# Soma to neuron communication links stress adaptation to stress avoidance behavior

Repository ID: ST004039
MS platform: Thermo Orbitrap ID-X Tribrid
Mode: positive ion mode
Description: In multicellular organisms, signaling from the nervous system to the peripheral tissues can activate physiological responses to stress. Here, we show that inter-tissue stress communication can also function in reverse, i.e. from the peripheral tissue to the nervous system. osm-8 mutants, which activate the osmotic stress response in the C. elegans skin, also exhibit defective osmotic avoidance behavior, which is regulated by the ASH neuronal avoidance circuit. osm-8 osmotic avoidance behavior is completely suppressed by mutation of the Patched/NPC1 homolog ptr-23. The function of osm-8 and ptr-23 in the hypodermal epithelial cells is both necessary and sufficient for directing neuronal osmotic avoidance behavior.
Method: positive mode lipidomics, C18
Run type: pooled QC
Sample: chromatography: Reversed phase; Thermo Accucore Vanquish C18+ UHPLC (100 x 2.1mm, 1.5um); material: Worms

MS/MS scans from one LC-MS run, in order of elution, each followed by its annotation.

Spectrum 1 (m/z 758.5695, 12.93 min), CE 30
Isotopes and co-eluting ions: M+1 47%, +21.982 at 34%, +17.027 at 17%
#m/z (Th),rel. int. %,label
589.519,100.00,C38H69O4+ loss of C4H12NO4P
170.058,23.38,C4H13NO4P+
184.073,11.81,C5H15NO4P+
590.522,11.74,
95.085,8.66,C7H11+
135.117,7.04,C10H15+
109.101,6.79,C8H13+
121.101,6.73,C9H13+
83.086,6.23,C6H11+
81.070,5.71,C6H9+
265.254,5.38,
97.101,4.77,C7H13+
Which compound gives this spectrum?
C42H81NO8P+; most likely C42H80NO8P as [M+H]+. No structure assigned. Likely class: Glycerophospholipids.
Possible structures for C42H80NO8P [M+H]+ (probability): CCCCCCCC=CCCCCCCCC(=O)OCC(COP(=O)(O)OCCN(C)C)OC(=O)CCCCCCCC=CCCCCCCCC (in silico): 8% | PE-NMe2(20:2(11Z,14Z)/15:0), CCCCCC=CCC=CCCCCCCCCCC(=O)OCC(COP(=O)(O)OCCN(C)C)OC(=O)CCCCCCCCCCCCCC: 4% | CCCCCCCC=CCCCCCCCC(=O)OC(COC(=O)CCCCCCCC=CCCCCCCCC)COP(=O)(O)OCCN(C)C (in silico): 3% | not listed: 85%

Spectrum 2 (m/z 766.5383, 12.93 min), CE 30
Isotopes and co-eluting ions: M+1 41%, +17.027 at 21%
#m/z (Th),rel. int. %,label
625.521,100.00,
341.308,50.73,C24H39N+•
95.085,25.93,C7H11+
340.321,22.38,C21H42NO2+
91.054,15.34,C7H7+
85.101,14.40,C6H13+
Annotation?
phosphatidylethanolamine; PE 38:5; C43H76NO8P; [M+H]+. Only the total of carbons and double bonds is known.

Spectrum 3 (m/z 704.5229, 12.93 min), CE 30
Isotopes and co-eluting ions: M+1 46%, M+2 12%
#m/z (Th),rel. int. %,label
563.503,100.00,C36H67O4+ loss of C2H8NO4P
564.509,8.70,
95.086,8.54,C7H11+
109.101,7.68,C8H13+
81.070,5.70,C6H9+
123.117,4.47,C9H15+
Best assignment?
Level 3: PE 33:1 | C38H74NO8P | [M+H]+. Sum composition; the individual chains are not resolved.

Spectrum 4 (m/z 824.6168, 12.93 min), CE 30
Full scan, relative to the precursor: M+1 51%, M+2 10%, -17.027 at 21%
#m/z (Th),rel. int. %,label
184.073,100.00,C5H15NO4P+
185.077,5.52,
Best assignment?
C47H87NO8P+; most likely C47H86NO8P as [M+H]+. No structure assigned. Likely class: Glycerophospholipids.

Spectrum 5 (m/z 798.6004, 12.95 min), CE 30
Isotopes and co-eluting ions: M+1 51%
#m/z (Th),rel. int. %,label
184.073,100.00,C5H15NO4P+
Identity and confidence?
Ion formula probably C45H85NO8P+.

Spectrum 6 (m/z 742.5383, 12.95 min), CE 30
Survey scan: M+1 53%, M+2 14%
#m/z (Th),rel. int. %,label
601.519,100.00,C39H69O4+ loss of C2H8NO4P
602.524,15.16,
95.085,9.24,C7H11+
81.070,6.06,C6H9+
135.117,5.84,C10H15+
93.070,5.17,C7H9+
121.101,4.97,C9H13+
109.101,4.79,C8H13+
341.307,4.03,
What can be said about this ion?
Lipid: PE 36:3 (C41H76NO8P, [M+H]+).

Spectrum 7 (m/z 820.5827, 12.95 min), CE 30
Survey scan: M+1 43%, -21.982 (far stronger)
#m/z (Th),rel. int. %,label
146.982,100.00,C2H5NaO4P+
637.516,83.20,
761.507,44.85,C42H75NaO8P+ loss of C3H9N
615.534,32.35,C40H71O4+
820.581,30.47,C45H84NNaO8P+ (precursor)
184.074,24.88,
86.096,24.54,C5H12N+
638.522,8.64,
95.085,4.70,C7H11+
465.237,4.48,C23H39NaO6P+
Annotation?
Ion formula probably C45H84NNaO8P+.

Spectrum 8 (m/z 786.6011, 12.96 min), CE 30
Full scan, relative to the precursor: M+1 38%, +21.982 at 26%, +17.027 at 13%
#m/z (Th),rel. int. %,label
184.073,100.00,C5H15NO4P+
102.055,10.87,C4H8NO2+
Identity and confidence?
Level 3: PC 36:2 | C44H84NO8P | [M+H]+.

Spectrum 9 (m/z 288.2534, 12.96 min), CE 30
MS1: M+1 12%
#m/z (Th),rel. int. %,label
106.086,100.00,C4H12NO2+ loss of C12H22O
88.075,46.70,C4H10NO+
227.201,19.25,C14H27O2+ loss of C2H7NO
288.254,18.84,C16H34NO3+ (precursor)
57.958,17.60,
69.935,13.92,
What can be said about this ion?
[M+H]+ of C16H33NO3: Lauryl diethanolamide, CCCCCCCCCCCC(=O)N(CCO)CCO, or an isomer much like it. Likely class: Fatty Acyls.
Possible structures for C16H33NO3 [M+H]+ (probability): Lauryl diethanolamide, CCCCCCCCCCCC(=O)N(CCO)CCO: 16% | not listed: 84%

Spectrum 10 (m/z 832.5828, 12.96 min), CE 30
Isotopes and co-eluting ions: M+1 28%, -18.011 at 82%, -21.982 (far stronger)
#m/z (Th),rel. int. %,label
649.517,100.00,
146.982,82.08,C2H5NaO4P+
627.534,34.06,C41H71O4+
773.508,33.57,C43H75NaO8P+ loss of C3H9N
102.055,30.71,C4H8NO2+
832.582,24.90,C46H84NNaO8P+ (precursor)
184.074,23.46,
267.730,10.21,
476.340,9.53,
Annotation?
C46H84NNaO8P+; most likely C46H84NO8P as [M+Na]+. No structure assigned. Likely class: Glycerophospholipids.

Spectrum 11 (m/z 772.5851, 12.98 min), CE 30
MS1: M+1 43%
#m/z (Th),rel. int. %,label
184.073,100.00,C5H15NO4P+
What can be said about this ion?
C43H83NO8P+; most likely C43H82NO8P as [M+H]+. No structure assigned. Likely class: Glycerophospholipids.

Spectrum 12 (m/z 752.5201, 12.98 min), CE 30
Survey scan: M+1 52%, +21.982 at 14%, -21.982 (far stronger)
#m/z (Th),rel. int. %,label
164.008,100.00,C2H8NNaO4P+
611.504,71.73,
120.966,55.37,
589.517,41.58,
184.074,37.38,
709.479,30.35,
752.516,26.81,C40H76NNaO8P+ (precursor)
580.034,17.90,
186.934,15.58,
Which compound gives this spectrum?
The ion is C40H76NNaO8P+. Likely class: Glycerophospholipids.

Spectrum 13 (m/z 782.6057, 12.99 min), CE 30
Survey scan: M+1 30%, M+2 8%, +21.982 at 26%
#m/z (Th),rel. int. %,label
184.073,100.00,C5H15NO4P+
600.525,41.02,
146.981,35.06,
724.518,32.03,
86.096,14.07,C5H12N+
578.526,12.30,C33H73NO4P+
185.076,9.01,
Identity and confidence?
Ion formula probably C45H85NO7P+.

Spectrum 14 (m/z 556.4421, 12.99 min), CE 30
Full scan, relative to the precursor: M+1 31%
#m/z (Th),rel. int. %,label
89.060,100.00,C4H9O2+
133.086,81.74,C6H13O3+
537.891,41.46,
177.114,41.14,C11H15NO+•
391.744,37.57,
101.910,34.69,
63.025,32.91,
What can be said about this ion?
The ion is C28H62NO9+. Likely class: Organooxygen compounds.

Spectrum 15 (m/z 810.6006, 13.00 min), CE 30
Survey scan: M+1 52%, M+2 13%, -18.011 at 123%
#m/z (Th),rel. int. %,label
184.073,100.00,C5H15NO4P+
What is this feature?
Level 3: PC 38:4 | C46H84NO8P | [M+H]+.

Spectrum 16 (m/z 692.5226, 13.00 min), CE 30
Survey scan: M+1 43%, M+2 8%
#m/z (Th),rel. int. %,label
551.504,100.00,
95.086,12.51,C7H11+
109.100,9.27,C8H13+
81.070,7.09,C6H9+
552.505,5.87,
666.246,4.43,
99.031,4.13,
Best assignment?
PE 32:0, C37H74NO8P, [M+H]+; phosphatidylethanolamine by its class-specific fragments.

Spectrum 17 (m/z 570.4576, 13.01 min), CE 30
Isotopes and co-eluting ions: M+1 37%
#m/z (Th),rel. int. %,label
133.086,100.00,C6H13O3+
89.060,97.31,C4H9O2+
329.008,27.59,
242.292,24.57,
373.358,24.43,
177.115,23.88,C11H15NO+•
246.907,22.27,
Annotation?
The ion is C29H64NO9+. Likely class: Organooxygen compounds.

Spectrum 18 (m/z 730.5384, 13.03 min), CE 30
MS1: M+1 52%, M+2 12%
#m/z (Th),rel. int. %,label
589.519,100.00,C38H69O4+ loss of C2H8NO4P
590.523,10.50,
95.085,10.11,C7H11+
81.070,7.07,C6H9+
109.101,6.21,C8H13+
121.101,5.23,C9H13+
97.101,4.88,C7H13+
83.085,4.57,C6H11+
265.252,4.55,C18H33O+
Identity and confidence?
phosphatidylethanolamine; PE 35:2; C40H76NO8P; [M+H]+. Only the total of carbons and double bonds is known.
